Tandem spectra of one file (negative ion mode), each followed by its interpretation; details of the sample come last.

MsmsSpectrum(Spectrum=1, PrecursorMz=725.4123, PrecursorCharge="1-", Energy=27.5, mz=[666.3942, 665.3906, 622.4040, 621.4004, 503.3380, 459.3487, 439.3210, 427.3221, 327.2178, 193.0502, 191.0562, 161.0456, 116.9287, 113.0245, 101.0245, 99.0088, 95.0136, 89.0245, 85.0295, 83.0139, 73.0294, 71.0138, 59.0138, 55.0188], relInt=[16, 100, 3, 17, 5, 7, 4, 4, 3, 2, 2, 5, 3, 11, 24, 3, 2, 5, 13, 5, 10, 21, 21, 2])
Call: The ion is C38H61O13-. Confidence 1.00.
Assigned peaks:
  59.0138 C2H3O2-
  71.0138 C3H3O2-
  73.0294 C3H5O2-
  83.0139 C4H3O2-
  85.0295 C4H5O2-
  89.0245 C3H5O3-
  101.0245 C4H5O3-
  113.0245 C5H5O3-
  161.0456 C6H9O5-
  427.3221 C28H43O3-
  459.3487 C29H47O4-
  503.3380 C30H47O6-
  621.4004 C35H57O9- (loss of C3H4O4)
  665.3906 C36H57O11- (loss of C2H4O2)

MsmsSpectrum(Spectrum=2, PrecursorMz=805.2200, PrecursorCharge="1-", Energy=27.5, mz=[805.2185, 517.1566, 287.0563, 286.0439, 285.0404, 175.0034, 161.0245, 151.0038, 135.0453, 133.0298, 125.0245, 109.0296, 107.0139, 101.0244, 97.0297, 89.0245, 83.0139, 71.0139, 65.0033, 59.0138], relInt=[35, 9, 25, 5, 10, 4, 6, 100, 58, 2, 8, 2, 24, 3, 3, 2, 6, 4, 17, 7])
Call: Likely formula C37H42O20 ([M-H]-, ion C37H41O20-). Class: Flavonoids. Confidence 0.98.
Assigned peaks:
  59.0138 C2H3O2-
  65.0033 C4HO-
  83.0139 C4H3O2-
  125.0245 C6H5O3-
  135.0453 C8H7O2-
  161.0245 C9H5O3-
  285.0404 C15H9O6-
  287.0563 C15H11O6-
  517.1566 C22H29O14-
  805.2185 C37H41O20- (precursor)

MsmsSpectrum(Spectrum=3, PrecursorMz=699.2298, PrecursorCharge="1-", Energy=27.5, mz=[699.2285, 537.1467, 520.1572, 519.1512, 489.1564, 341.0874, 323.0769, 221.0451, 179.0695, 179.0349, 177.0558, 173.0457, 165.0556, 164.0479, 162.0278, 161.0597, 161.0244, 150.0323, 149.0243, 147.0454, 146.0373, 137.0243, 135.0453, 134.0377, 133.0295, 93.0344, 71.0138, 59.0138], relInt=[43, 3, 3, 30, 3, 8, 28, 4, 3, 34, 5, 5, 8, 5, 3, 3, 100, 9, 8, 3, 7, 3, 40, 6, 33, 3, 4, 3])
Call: Likely formula C35H40O15 ([M-H]-, ion C35H39O15-). Class: Lignan glycosides. Confidence 0.99.
Assigned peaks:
  71.0138 C3H3O2-
  133.0295 C8H5O2-
  135.0453 C8H7O2-
  149.0243 C8H5O3-
  161.0244 C9H5O3-
  165.0556 C9H9O3-
  173.0457 C7H9O5-
  177.0558 C10H9O3-
  179.0349 C9H7O4-
  221.0451 C11H9O5-
  323.0769 C15H15O8-
  519.1512 C25H27O12- (loss of C10H12O3)
  699.2285 C35H39O15- (precursor)

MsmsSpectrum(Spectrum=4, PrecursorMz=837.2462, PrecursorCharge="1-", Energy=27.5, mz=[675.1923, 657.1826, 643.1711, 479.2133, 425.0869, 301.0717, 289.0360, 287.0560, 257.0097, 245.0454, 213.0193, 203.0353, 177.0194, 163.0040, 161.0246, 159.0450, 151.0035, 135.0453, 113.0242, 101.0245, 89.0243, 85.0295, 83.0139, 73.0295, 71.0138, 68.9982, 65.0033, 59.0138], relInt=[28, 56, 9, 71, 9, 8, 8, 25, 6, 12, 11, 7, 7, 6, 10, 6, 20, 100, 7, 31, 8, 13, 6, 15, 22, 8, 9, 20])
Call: Likely formula C38H46O21 ([M-H]-, ion C38H45O21-). Confidence 0.94.
Assigned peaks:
  59.0138 C2H3O2-
  65.0033 C4HO-
  68.9982 C3HO2-
  71.0138 C3H3O2-
  73.0295 C3H5O2-
  83.0139 C4H3O2-
  85.0295 C4H5O2-
  89.0243 C3H5O3-
  101.0245 C4H5O3-
  113.0242 C5H5O3-
  135.0453 C8H7O2-
  159.0450 C10H7O2-
  161.0246 C9H5O3-
  177.0194 C9H5O4-
  203.0353 C11H7O4-
  245.0454 C13H9O5-
  287.0560 C15H11O6-
  289.0360 C14H9O7-
  301.0717 C16H13O6-
  479.2133 C21H35O12-
  657.1826 C32H33O15- (loss of C6H12O6)

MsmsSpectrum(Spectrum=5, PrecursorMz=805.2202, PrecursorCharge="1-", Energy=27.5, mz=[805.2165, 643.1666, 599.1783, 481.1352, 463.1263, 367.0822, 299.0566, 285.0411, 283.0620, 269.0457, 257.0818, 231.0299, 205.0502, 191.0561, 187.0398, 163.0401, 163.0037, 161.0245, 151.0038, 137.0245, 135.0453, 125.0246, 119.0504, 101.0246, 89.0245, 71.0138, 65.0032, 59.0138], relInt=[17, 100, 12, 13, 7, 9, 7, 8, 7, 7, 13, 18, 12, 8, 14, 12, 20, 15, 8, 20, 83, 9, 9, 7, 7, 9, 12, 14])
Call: The ion is C37H41O20-. Confidence 0.90.
Assigned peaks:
  59.0138 C2H3O2-
  65.0032 C4HO-
  71.0138 C3H3O2-
  89.0245 C3H5O3-
  101.0246 C4H5O3-
  119.0504 C8H7O-
  125.0246 C6H5O3-
  135.0453 C8H7O2-
  137.0245 C7H5O3-
  161.0245 C9H5O3-
  163.0401 C9H7O3-
  187.0398 C11H7O3-
  191.0561 C7H11O6-
  205.0502 C11H9O4-
  231.0299 C12H7O5-
  257.0818 C15H13O4-
  269.0457 C15H9O5-
  283.0620 C16H11O5-
  285.0411 C15H9O6-
  299.0566 C16H11O6-
  367.0822 C20H15O7-
  463.1263 C22H23O11-
  481.1352 C22H25O12-
  599.1783 C30H31O13-
  643.1666 C31H31O15- (loss of C6H10O5)
  805.2165 C37H41O20- (precursor)

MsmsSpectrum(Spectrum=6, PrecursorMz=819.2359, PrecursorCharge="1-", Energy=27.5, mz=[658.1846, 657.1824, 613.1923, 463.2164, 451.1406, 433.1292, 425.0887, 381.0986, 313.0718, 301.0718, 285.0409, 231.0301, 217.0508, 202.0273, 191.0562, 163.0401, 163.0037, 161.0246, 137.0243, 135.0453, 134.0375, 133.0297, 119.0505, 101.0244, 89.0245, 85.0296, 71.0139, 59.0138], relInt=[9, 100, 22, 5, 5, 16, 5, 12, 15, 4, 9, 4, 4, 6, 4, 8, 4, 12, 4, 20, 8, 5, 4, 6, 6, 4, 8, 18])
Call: Likely formula C38H44O20 ([M-H]-, ion C38H43O20-). Confidence 0.95.
Assigned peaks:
  59.0138 C2H3O2-
  71.0139 C3H3O2-
  89.0245 C3H5O3-
  101.0244 C4H5O3-
  133.0297 C8H5O2-
  135.0453 C8H7O2-
  137.0243 C7H5O3-
  161.0246 C9H5O3-
  163.0401 C9H7O3-
  217.0508 C12H9O4-
  285.0409 C15H9O6-
  313.0718 C17H13O6-
  381.0986 C21H17O7-
  425.0887 C22H17O9-
  433.1292 C25H21O7-
  451.1406 C25H23O8-
  613.1923 C31H33O13-
  657.1824 C32H33O15- (loss of C6H10O5)

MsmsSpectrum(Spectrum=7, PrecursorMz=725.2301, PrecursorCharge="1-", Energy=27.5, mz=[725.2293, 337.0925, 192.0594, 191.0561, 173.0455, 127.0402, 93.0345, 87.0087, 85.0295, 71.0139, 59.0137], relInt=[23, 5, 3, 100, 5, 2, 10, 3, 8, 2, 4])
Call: Likely formula C33H42O18 ([M-H]-, ion C33H41O18-). Confidence 0.93.
Assigned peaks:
  85.0295 C4H5O2-
  93.0345 C6H5O-
  173.0455 C7H9O5-
  191.0561 C7H11O6-
  337.0925 C16H17O8-
  725.2293 C33H41O18- (precursor)

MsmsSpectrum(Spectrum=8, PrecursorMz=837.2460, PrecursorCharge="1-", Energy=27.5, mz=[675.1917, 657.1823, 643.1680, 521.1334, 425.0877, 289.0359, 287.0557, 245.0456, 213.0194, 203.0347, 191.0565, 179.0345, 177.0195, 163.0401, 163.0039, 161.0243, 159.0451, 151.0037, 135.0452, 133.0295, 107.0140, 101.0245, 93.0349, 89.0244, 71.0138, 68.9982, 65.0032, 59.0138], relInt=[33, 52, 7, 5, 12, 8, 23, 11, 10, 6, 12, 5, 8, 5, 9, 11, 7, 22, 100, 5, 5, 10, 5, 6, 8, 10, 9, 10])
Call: Likely formula C38H46O21 ([M-H]-, ion C38H45O21-). Confidence 0.93.
Assigned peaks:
  59.0138 C2H3O2-
  65.0032 C4HO-
  68.9982 C3HO2-
  71.0138 C3H3O2-
  89.0244 C3H5O3-
  93.0349 C6H5O-
  101.0245 C4H5O3-
  133.0295 C8H5O2-
  135.0452 C8H7O2-
  159.0451 C10H7O2-
  161.0243 C9H5O3-
  163.0401 C9H7O3-
  177.0195 C9H5O4-
  179.0345 C9H7O4-
  191.0565 C7H11O6-
  203.0347 C11H7O4-
  245.0456 C13H9O5-
  287.0557 C15H11O6-
  289.0359 C14H9O7-
  425.0877 C22H17O9-
  643.1680 C31H31O15- (loss of C7H14O6)
  657.1823 C32H33O15- (loss of C6H12O6)

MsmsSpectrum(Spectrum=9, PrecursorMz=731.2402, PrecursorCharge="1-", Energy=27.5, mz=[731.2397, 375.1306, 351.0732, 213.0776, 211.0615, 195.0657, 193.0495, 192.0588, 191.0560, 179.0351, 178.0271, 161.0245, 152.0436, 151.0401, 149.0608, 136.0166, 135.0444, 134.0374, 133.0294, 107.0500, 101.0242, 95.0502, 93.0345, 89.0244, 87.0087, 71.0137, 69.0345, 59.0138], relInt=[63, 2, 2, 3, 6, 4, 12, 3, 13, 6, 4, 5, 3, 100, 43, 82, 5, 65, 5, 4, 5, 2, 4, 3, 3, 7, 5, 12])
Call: Likely formula C32H44O19 ([M-H]-, ion C32H43O19-). Confidence 0.98.
Assigned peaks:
  59.0138 C2H3O2-
  69.0345 C4H5O-
  71.0137 C3H3O2-
  101.0242 C4H5O3-
  107.0500 C7H7O-
  133.0294 C8H5O2-
  134.0374 C8H6O2-•
  136.0166 C7H4O3-•
  149.0608 C9H9O2-
  151.0401 C8H7O3-
  161.0245 C9H5O3-
  179.0351 C9H7O4-
  191.0560 C7H11O6-
  195.0657 C10H11O4-
  211.0615 C10H11O5-
  731.2397 C32H43O19- (precursor)

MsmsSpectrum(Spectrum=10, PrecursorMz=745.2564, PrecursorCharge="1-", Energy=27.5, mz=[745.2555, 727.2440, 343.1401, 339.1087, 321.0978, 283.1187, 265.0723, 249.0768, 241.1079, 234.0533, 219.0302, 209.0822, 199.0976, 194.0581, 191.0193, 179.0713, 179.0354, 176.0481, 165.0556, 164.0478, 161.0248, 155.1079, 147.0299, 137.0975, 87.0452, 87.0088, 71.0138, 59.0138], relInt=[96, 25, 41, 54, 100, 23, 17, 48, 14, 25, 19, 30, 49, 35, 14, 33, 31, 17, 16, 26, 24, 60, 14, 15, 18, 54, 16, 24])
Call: Likely formula C33H46O19 ([M-H]-, ion C33H45O19-). Confidence 0.84.
Assigned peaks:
  59.0138 C2H3O2-
  71.0138 C3H3O2-
  87.0088 C3H3O3-
  87.0452 C4H7O2-
  137.0975 C9H13O-
  147.0299 C5H7O5-
  155.1079 C9H15O2-
  161.0248 C9H5O3-
  164.0478 C9H8O3-•
  165.0556 C9H9O3-
  176.0481 C10H8O3-•
  179.0354 C9H7O4-
  179.0713 C10H11O3-
  191.0193 C6H7O7-
  194.0581 C10H10O4-•
  199.0976 C10H15O4-
  209.0822 C11H13O4-
  219.0302 C11H7O5-
  234.0533 C12H10O5-•
  241.1079 C12H17O5-
  249.0768 C13H13O5-
  265.0723 C13H13O6-
  283.1187 C14H19O6-
  321.0978 C16H17O7-
  339.1087 C16H19O8-
  343.1401 C16H23O8-
  745.2555 C33H45O19- (precursor)

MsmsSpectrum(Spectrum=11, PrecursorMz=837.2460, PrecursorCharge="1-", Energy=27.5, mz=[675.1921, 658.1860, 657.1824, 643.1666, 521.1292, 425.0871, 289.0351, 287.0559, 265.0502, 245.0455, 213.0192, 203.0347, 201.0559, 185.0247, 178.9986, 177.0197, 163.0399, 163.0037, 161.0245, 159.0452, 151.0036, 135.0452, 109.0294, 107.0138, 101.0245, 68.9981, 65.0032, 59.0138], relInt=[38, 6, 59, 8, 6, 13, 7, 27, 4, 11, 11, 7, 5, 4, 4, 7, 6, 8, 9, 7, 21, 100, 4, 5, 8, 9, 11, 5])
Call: Likely formula C38H46O21 ([M-H]-, ion C38H45O21-). Confidence 0.94.
Assigned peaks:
  59.0138 C2H3O2-
  65.0032 C4HO-
  68.9981 C3HO2-
  101.0245 C4H5O3-
  109.0294 C6H5O2-
  135.0452 C8H7O2-
  159.0452 C10H7O2-
  161.0245 C9H5O3-
  163.0399 C9H7O3-
  177.0197 C9H5O4-
  201.0559 C12H9O3-
  203.0347 C11H7O4-
  245.0455 C13H9O5-
  265.0502 C16H9O4-
  287.0559 C15H11O6-
  289.0351 C14H9O7-
  643.1666 C31H31O15- (loss of C7H14O6)
  657.1824 C32H33O15- (loss of C6H12O6)

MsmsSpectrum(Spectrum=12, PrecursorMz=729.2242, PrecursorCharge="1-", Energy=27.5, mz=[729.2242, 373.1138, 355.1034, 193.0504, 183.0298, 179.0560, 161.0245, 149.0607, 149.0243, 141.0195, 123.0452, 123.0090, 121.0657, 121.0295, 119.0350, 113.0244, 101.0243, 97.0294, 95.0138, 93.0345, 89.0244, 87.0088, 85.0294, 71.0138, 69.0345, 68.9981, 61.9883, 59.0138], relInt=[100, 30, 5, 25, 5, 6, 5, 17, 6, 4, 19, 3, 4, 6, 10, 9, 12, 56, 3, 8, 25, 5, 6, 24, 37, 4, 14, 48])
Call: The ion is C32H41O19-. Confidence 0.95.
Assigned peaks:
  59.0138 C2H3O2-
  68.9981 C3HO2-
  69.0345 C4H5O-
  71.0138 C3H3O2-
  85.0294 C4H5O2-
  87.0088 C3H3O3-
  89.0244 C3H5O3-
  93.0345 C6H5O-
  95.0138 C5H3O2-
  97.0294 C5H5O2-
  101.0243 C4H5O3-
  113.0244 C5H5O3-
  119.0350 C4H7O4-
  121.0295 C7H5O2-
  121.0657 C8H9O-
  123.0452 C7H7O2-
  141.0195 C6H5O4-
  149.0243 C8H5O3-
  149.0607 C9H9O2-
  161.0245 C9H5O3-
  179.0560 C6H11O6-
  183.0298 C8H7O5-
  193.0504 C10H9O4-
  355.1034 C16H19O9-
  373.1138 C16H21O10-
  729.2242 C32H41O19- (precursor)

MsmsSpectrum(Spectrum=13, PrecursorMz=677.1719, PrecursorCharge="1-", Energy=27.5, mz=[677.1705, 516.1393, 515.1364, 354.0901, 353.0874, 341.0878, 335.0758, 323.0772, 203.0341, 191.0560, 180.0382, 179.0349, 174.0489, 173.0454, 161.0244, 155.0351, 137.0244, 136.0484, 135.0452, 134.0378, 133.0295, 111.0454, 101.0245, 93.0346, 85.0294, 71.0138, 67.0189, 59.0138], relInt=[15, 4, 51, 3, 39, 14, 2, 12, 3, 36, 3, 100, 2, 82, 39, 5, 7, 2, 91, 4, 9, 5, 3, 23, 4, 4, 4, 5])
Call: Likely formula C31H34O17 ([M-H]-, ion C31H33O17-). Class: Organooxygen compounds. Confidence 0.96.
Assigned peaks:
  59.0138 C2H3O2-
  71.0138 C3H3O2-
  85.0294 C4H5O2-
  93.0346 C6H5O-
  111.0454 C6H7O2-
  133.0295 C8H5O2-
  135.0452 C8H7O2-
  137.0244 C7H5O3-
  155.0351 C7H7O4-
  161.0244 C9H5O3-
  173.0454 C7H9O5-
  179.0349 C9H7O4-
  191.0560 C7H11O6-
  323.0772 C15H15O8-
  341.0878 C15H17O9-
  353.0874 C16H17O9-
  515.1364 C29H23O9- (loss of C2H10O8)
  677.1705 C31H33O17- (precursor)

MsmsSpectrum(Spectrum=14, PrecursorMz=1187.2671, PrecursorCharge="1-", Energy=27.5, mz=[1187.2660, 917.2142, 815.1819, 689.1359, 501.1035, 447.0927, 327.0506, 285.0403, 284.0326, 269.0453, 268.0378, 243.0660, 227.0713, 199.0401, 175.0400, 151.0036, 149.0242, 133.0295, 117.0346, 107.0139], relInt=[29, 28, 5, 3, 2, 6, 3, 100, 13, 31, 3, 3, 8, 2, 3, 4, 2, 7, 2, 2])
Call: The ion is C60H51O26-. Confidence 0.99.
Assigned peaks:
  133.0295 C8H5O2-
  227.0713 C14H11O3-
  269.0453 C15H9O5-
  284.0326 C15H8O6-•
  285.0403 C15H9O6-
  917.2142 C45H41O21-
  1187.2660 C60H51O26- (precursor)

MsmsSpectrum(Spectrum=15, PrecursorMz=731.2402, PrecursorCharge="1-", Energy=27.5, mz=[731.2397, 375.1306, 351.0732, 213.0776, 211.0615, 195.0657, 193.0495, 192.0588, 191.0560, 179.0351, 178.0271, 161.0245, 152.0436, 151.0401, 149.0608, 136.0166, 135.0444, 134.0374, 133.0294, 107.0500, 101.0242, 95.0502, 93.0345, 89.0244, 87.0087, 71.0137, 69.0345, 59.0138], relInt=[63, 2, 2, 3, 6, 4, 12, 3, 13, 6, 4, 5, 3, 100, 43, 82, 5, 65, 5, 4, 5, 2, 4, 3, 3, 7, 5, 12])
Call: Likely formula C32H44O19 ([M-H]-, ion C32H43O19-). Confidence 0.98.
Assigned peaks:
  59.0138 C2H3O2-
  69.0345 C4H5O-
  71.0137 C3H3O2-
  101.0242 C4H5O3-
  107.0500 C7H7O-
  133.0294 C8H5O2-
  134.0374 C8H6O2-•
  136.0166 C7H4O3-•
  149.0608 C9H9O2-
  151.0401 C8H7O3-
  161.0245 C9H5O3-
  179.0351 C9H7O4-
  191.0560 C7H11O6-
  195.0657 C10H11O4-
  211.0615 C10H11O5-
  731.2397 C32H43O19- (precursor)

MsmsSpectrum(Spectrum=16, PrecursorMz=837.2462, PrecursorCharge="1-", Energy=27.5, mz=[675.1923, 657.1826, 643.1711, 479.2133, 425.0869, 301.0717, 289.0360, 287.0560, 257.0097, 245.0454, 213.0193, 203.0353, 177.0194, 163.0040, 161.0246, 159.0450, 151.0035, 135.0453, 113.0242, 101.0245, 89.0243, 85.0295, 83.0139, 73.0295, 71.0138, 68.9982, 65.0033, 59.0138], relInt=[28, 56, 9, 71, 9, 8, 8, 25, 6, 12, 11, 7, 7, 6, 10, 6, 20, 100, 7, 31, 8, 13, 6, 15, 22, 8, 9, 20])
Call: Likely formula C38H46O21 ([M-H]-, ion C38H45O21-). Confidence 0.94.
Assigned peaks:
  59.0138 C2H3O2-
  65.0033 C4HO-
  68.9982 C3HO2-
  71.0138 C3H3O2-
  73.0295 C3H5O2-
  83.0139 C4H3O2-
  85.0295 C4H5O2-
  89.0243 C3H5O3-
  101.0245 C4H5O3-
  113.0242 C5H5O3-
  135.0453 C8H7O2-
  159.0450 C10H7O2-
  161.0246 C9H5O3-
  177.0194 C9H5O4-
  203.0353 C11H7O4-
  245.0454 C13H9O5-
  287.0560 C15H11O6-
  289.0360 C14H9O7-
  301.0717 C16H13O6-
  479.2133 C21H35O12-
  657.1826 C32H33O15- (loss of C6H12O6)

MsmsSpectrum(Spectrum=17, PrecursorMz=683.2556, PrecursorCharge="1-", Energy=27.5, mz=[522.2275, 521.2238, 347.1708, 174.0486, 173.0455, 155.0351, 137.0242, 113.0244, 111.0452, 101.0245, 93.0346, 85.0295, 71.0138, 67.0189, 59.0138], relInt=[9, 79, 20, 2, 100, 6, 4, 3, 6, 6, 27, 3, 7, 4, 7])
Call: Likely formula C32H44O16 ([M-H]-, ion C32H43O16-). Confidence 0.98.
Assigned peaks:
  59.0138 C2H3O2-
  71.0138 C3H3O2-
  93.0346 C6H5O-
  101.0245 C4H5O3-
  111.0452 C6H7O2-
  137.0242 C7H5O3-
  155.0351 C7H7O4-
  173.0455 C7H9O5-
  347.1708 C16H27O8-
  521.2238 C23H37O13- (loss of C9H6O3)

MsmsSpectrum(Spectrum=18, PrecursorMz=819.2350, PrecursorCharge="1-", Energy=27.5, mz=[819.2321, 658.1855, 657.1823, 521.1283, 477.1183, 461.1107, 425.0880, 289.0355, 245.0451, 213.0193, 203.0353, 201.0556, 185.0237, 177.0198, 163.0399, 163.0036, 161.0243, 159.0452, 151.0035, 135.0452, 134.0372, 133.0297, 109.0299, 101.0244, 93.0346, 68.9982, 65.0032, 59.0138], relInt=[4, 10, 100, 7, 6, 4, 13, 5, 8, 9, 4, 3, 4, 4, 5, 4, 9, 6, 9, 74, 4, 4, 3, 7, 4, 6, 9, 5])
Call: Likely formula C38H44O20 ([M-H]-, ion C38H43O20-). Confidence 0.98.
Assigned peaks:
  59.0138 C2H3O2-
  65.0032 C4HO-
  68.9982 C3HO2-
  93.0346 C6H5O-
  101.0244 C4H5O3-
  135.0452 C8H7O2-
  159.0452 C10H7O2-
  161.0243 C9H5O3-
  163.0399 C9H7O3-
  177.0198 C9H5O4-
  203.0353 C11H7O4-
  245.0451 C13H9O5-
  289.0355 C14H9O7-
  425.0880 C22H17O9-
  461.1107 C22H21O11-
  657.1823 C32H33O15- (loss of C6H10O5)
  819.2321 C38H43O20- (precursor)

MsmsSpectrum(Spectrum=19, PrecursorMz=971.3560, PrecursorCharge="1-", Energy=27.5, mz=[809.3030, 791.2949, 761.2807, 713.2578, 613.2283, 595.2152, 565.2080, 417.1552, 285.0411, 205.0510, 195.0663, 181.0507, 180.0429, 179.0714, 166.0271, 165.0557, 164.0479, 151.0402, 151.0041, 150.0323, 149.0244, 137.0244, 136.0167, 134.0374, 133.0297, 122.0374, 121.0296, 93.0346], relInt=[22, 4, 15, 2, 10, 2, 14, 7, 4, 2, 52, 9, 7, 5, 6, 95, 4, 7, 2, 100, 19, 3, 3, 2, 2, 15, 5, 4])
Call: Likely formula C48H60O21 ([M-H]-, ion C48H59O21-). Class: Lignan glycosides. Confidence 0.98.
Assigned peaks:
  121.0296 C7H5O2-
  122.0374 C7H6O2-•
  149.0244 C8H5O3-
  150.0323 C8H6O3-•
  151.0402 C8H7O3-
  165.0557 C9H9O3-
  179.0714 C10H11O3-
  181.0507 C9H9O4-
  195.0663 C10H11O4-
  417.1552 C22H25O8-
  565.2080 C31H33O10-
  761.2807 C41H45O14-
  809.3030 C42H49O16- (loss of C6H10O5)

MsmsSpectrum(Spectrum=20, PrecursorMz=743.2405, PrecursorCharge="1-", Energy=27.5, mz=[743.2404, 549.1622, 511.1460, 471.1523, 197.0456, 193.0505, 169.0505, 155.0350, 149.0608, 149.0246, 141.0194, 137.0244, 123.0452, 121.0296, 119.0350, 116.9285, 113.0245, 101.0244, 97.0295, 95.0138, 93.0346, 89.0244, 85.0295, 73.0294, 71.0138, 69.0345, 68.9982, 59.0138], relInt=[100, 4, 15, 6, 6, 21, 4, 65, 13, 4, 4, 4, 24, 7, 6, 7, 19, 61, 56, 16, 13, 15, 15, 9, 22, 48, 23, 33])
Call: Formula only (level 4): C33H44O19, [M-H]-.
Assigned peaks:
  59.0138 C2H3O2-
  68.9982 C3HO2-
  69.0345 C4H5O-
  71.0138 C3H3O2-
  73.0294 C3H5O2-
  85.0295 C4H5O2-
  89.0244 C3H5O3-
  93.0346 C6H5O-
  95.0138 C5H3O2-
  97.0295 C5H5O2-
  101.0244 C4H5O3-
  113.0245 C5H5O3-
  119.0350 C4H7O4-
  121.0296 C7H5O2-
  123.0452 C7H7O2-
  137.0244 C7H5O3-
  141.0194 C6H5O4-
  149.0246 C8H5O3-
  149.0608 C9H9O2-
  155.0350 C7H7O4-
  169.0505 C8H9O4-
  193.0505 C10H9O4-
  197.0456 C9H9O5-
  471.1523 C21H27O12-
  511.1460 C23H27O13-
  549.1622 C26H29O13- (loss of C7H14O6)
  743.2404 C33H43O19- (precursor)

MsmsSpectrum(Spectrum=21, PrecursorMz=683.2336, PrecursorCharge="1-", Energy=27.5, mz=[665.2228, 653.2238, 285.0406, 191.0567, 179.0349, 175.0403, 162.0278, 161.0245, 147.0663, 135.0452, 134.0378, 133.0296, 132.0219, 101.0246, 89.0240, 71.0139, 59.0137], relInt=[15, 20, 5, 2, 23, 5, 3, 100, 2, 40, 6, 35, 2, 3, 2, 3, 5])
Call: Likely formula C35H40O14 ([M-H]-, ion C35H39O14-). Class: Lignan glycosides. Confidence 0.98.
Assigned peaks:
  59.0137 C2H3O2-
  133.0296 C8H5O2-
  135.0452 C8H7O2-
  161.0245 C9H5O3-
  175.0403 C10H7O3-
  179.0349 C9H7O4-
  285.0406 C15H9O6-
  653.2238 C34H37O13- (loss of CH2O)

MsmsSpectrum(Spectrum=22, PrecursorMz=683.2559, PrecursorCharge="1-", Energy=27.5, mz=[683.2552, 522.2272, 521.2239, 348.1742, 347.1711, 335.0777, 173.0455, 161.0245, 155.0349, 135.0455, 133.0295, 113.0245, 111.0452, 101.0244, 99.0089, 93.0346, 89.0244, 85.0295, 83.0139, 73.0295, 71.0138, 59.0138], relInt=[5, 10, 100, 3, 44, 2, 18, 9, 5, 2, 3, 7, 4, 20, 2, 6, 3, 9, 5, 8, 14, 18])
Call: The ion is C32H43O16-. Confidence 1.00.
Assigned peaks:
  59.0138 C2H3O2-
  71.0138 C3H3O2-
  73.0295 C3H5O2-
  83.0139 C4H3O2-
  85.0295 C4H5O2-
  93.0346 C6H5O-
  101.0244 C4H5O3-
  111.0452 C6H7O2-
  113.0245 C5H5O3-
  155.0349 C7H7O4-
  161.0245 C9H5O3-
  173.0455 C7H9O5-
  347.1711 C16H27O8-
  521.2239 C23H37O13- (loss of C9H6O3)
  683.2552 C32H43O16- (precursor)

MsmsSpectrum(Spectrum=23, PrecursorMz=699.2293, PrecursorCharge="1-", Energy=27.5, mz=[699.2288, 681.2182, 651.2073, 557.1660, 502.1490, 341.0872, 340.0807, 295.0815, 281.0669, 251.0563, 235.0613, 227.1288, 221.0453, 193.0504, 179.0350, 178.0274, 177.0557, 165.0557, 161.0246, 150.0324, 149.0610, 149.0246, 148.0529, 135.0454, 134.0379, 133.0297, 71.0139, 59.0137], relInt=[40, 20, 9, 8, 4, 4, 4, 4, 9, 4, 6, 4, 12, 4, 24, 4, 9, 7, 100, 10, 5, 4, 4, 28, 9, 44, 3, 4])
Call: Likely formula C35H40O15 ([M-H]-, ion C35H39O15-). Confidence 0.99.
Structure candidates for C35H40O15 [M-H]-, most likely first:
  COc1cc(C(O)C(CO)Oc2ccc(C=CCOC3OC(COC(=O)C=Cc4ccc(O)c(O)c4)C(O)C(O)C3O)cc2OC)ccc1O (in silico): 0.21
  other: 0.79
Assigned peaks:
  133.0297 C8H5O2-
  135.0454 C8H7O2-
  149.0610 C9H9O2-
  161.0246 C9H5O3-
  165.0557 C9H9O3-
  177.0557 C10H9O3-
  179.0350 C9H7O4-
  193.0504 C10H9O4-
  221.0453 C11H9O5-
  235.0613 C12H11O5-
  281.0669 C13H13O7-
  557.1660 C28H29O12- (loss of C7H10O3)
  681.2182 C35H37O14- (loss of H2O)
  699.2288 C35H39O15- (precursor)

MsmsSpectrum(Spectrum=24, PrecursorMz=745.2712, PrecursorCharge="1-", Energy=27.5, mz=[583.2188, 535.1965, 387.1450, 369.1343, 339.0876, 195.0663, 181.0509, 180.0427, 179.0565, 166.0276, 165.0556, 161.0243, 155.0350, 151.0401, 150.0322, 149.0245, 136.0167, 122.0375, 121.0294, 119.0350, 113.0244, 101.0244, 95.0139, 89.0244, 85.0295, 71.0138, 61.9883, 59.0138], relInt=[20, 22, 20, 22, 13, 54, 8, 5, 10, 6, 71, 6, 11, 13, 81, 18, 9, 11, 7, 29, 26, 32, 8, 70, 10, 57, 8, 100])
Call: Likely formula C37H46O16 ([M-H]-, ion C37H45O16-). Class: Lignan glycosides. Confidence 0.94.
Assigned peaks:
  59.0138 C2H3O2-
  71.0138 C3H3O2-
  85.0295 C4H5O2-
  89.0244 C3H5O3-
  95.0139 C5H3O2-
  101.0244 C4H5O3-
  113.0244 C5H5O3-
  119.0350 C4H7O4-
  121.0294 C7H5O2-
  122.0375 C7H6O2-•
  149.0245 C8H5O3-
  150.0322 C8H6O3-•
  151.0401 C8H7O3-
  155.0350 C7H7O4-
  161.0243 C9H5O3-
  165.0556 C9H9O3-
  179.0565 C6H11O6-
  181.0509 C9H9O4-
  195.0663 C10H11O4-
  339.0876 C19H15O6-
  369.1343 C21H21O6-
  387.1450 C21H23O7-
  583.2188 C31H35O11- (loss of C6H10O5)

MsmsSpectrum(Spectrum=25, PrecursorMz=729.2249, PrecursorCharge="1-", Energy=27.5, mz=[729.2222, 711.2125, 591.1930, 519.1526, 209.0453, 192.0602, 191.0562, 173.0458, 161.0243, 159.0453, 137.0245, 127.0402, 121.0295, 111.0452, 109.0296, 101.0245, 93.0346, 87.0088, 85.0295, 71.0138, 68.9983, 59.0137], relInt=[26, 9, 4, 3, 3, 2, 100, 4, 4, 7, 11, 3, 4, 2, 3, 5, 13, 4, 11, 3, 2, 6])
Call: Likely formula C32H42O19 ([M-H]-, ion C32H41O19-). Confidence 0.96.
Assigned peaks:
  59.0137 C2H3O2-
  85.0295 C4H5O2-
  93.0346 C6H5O-
  101.0245 C4H5O3-
  137.0245 C7H5O3-
  159.0453 C10H7O2-
  173.0458 C7H9O5-
  191.0562 C7H11O6-
  729.2222 C32H41O19- (precursor)
